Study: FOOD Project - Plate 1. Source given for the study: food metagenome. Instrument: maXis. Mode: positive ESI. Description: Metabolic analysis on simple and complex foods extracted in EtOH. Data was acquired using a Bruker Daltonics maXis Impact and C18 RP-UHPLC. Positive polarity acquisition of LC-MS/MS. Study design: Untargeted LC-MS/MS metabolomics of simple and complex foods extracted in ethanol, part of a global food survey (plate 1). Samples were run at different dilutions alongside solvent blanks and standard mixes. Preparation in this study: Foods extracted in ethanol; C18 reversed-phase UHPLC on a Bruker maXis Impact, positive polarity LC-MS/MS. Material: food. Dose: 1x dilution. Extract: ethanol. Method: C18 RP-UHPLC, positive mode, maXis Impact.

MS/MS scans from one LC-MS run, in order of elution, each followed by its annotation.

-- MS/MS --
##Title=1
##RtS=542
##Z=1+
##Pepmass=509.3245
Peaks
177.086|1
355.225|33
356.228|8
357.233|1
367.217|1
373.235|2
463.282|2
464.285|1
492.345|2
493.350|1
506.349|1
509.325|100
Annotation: Ion C30H46NaO5+, likely [M+Na]+ of C30H46O5; structure open. Class: Steroids and steroid derivatives. (p = 0.97).
Peaks:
- m/z 355.225 C21H32NaO3+ (loss of C9H14O2)
- m/z 373.235 C21H34NaO4+ (loss of C9H12O)
- m/z 463.282 C28H40NaO4+ (loss of C2H6O)
- m/z 509.325 C30H46NaO5+ (precursor)

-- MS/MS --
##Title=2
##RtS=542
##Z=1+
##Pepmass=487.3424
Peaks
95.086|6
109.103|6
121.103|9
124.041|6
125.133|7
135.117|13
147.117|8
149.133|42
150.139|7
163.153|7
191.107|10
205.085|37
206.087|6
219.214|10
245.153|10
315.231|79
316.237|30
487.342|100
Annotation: Ion C30H47O5+, likely [M+H]+ of C30H46O5; structure open. This ion alone may not settle the call. (p = 0.91).
Peaks:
- m/z 95.086 C7H11+
- m/z 125.133 C9H17+
- m/z 135.117 C10H15+
- m/z 147.117 C11H15+
- m/z 149.133 C11H17+
- m/z 191.107 C12H15O2+
- m/z 315.231 C21H31O2+ (loss of C9H16O3)
- m/z 487.342 C30H47O5+ (precursor)

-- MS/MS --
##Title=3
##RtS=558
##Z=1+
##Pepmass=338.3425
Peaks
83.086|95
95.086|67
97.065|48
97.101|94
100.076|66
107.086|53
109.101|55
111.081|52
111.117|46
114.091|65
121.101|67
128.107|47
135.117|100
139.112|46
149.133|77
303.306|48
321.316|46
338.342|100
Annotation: Composition C22H44NO+; not identified further. Class: Fatty Acyls. (p = 1.00).
Peaks:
- m/z 83.086 C6H11+
- m/z 95.086 C7H11+
- m/z 97.065 C6H9O+
- m/z 97.101 C7H13+
- m/z 100.076 C5H10NO+
- m/z 107.086 C8H11+
- m/z 109.101 C8H13+
- m/z 111.081 C7H11O+
- m/z 111.117 C8H15+
- m/z 114.091 C6H12NO+
- m/z 121.101 C9H13+
- m/z 128.107 C7H14NO+
- m/z 135.117 C10H15+
- m/z 139.112 C9H15O+ (loss of C13H29N)
- m/z 149.133 C11H17+ (loss of C11H27NO)
- m/z 303.306 C22H39+ (loss of H2O + NH3)
- m/z 321.316 C22H41O+ (loss of NH3)
- m/z 338.342 C22H44NO+ (precursor)

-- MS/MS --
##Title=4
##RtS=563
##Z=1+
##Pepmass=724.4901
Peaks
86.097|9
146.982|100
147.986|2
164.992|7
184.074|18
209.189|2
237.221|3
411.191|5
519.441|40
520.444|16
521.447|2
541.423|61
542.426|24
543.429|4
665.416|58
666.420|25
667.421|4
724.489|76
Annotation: Ion C38H72NNaO8P+, likely [M+Na]+ of C38H72NO8P; structure open. Class: Glycerophospholipids. (p = 0.96).
Peaks:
- m/z 86.097 C5H12N+
- m/z 146.982 C2H5NaO4P+
- m/z 164.992 C2H7NaO5P+
- m/z 411.191 C19H33NaO6P+
- m/z 665.416 C35H63NaO8P+ (loss of C3H9N)
- m/z 724.489 C38H72NNaO8P+ (precursor)

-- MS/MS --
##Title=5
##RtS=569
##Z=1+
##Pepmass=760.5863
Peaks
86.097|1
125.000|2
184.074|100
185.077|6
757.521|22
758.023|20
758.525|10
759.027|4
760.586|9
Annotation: Level 3: PC 34:1 | C42H82NO8P | [M+H]+.
Peaks:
- m/z 184.074 C5H15NO4P+
- m/z 760.586 C42H83NO8P+ (precursor)

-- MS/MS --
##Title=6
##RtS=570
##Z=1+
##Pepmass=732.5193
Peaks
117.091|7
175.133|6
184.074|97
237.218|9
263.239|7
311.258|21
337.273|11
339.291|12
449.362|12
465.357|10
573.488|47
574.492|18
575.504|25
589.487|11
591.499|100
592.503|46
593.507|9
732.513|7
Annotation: Composition C39H75NO9P+; not identified further. Class: Glycerophospholipids. (p = 0.96).
Peaks:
- m/z 117.091 C6H13O2+
- m/z 175.133 C9H19O3+
- m/z 184.074 C5H15NO4P+
- m/z 263.239 C18H31O+
- m/z 311.258 C19H35O3+
- m/z 337.273 C21H37O3+
- m/z 339.291 C21H39O3+
- m/z 449.362 C28H49O4+
- m/z 465.357 C28H49O5+
- m/z 573.488 C37H65O4+ (loss of C2H10NO5P)
- m/z 575.504 C37H67O4+ (loss of C2H8NO5P)
- m/z 589.487 C37H65O5+ (loss of C2H10NO4P)
- m/z 591.499 C37H67O5+ (loss of C2H8NO4P)
- m/z 732.513 C39H75NO9P+ (precursor)

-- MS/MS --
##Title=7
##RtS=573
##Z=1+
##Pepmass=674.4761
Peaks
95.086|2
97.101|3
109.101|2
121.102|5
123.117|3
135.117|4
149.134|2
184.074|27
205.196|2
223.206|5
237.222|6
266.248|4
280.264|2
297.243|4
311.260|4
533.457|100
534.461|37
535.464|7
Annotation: Composition C36H69NO8P+; not identified further. Class: Glycerophospholipids. (p = 0.99).
Peaks:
- m/z 121.102 C9H13+
- m/z 135.117 C10H15+
- m/z 184.074 C5H15NO4P+
- m/z 223.206 C15H27O+
- m/z 237.222 C16H29O+
- m/z 266.248 C17H32NO+
- m/z 533.457 C34H61O4+ (loss of C2H8NO4P)

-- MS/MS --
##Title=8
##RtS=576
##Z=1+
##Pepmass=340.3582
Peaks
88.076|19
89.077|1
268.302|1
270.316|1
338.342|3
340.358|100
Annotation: Ion C22H46NO+, likely [M+H]+ of C22H45NO; structure open. (p = 0.98).
Chance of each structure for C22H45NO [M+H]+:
- 0.11 N-octadecylbutanamide, CCCCCCCCCCCCCCCCCCNC(=O)CCC
- 0.06 4-octadecylmorpholine, CCCCCCCCCCCCCCCCCCN1CCOCC1
- 0.03 2-methyl-N-octadecylpropanamide, CCCCCCCCCCCCCCCCCCNC(=O)C(C)C
- 0.80 something else
Peaks:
- m/z 88.076 C4H10NO+
- m/z 270.316 C18H40N+ (loss of C4H6O)
- m/z 340.358 C22H46NO+ (precursor)
